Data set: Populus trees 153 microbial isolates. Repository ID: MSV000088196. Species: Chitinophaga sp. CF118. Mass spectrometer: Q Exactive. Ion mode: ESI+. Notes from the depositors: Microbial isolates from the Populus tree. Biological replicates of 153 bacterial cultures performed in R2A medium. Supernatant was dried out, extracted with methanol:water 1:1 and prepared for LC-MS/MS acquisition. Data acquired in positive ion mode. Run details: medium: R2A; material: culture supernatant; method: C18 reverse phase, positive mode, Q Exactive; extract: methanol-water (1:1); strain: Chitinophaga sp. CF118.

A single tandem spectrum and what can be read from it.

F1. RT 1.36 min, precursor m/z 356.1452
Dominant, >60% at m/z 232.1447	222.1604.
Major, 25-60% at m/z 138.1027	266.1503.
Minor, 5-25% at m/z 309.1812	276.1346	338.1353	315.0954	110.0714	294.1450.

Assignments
F1 (356.1452): Best formula C15H21N3O7 as [M+H]+; not identified further.
Assigned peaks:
- 338.1353: C15H20N3O6+ loss of H2O
- 294.1450: C14H20N3O4+ loss of CH2O3
- 276.1346: C14H18N3O3+ loss of CH4O4
- 266.1503: C13H20N3O3+ loss of C2H2O4
- 232.1447: C13H18N3O+
- 222.1604: C12H20N3O+
- 138.1027: C7H12N3+
- 110.0714: C5H8N3+
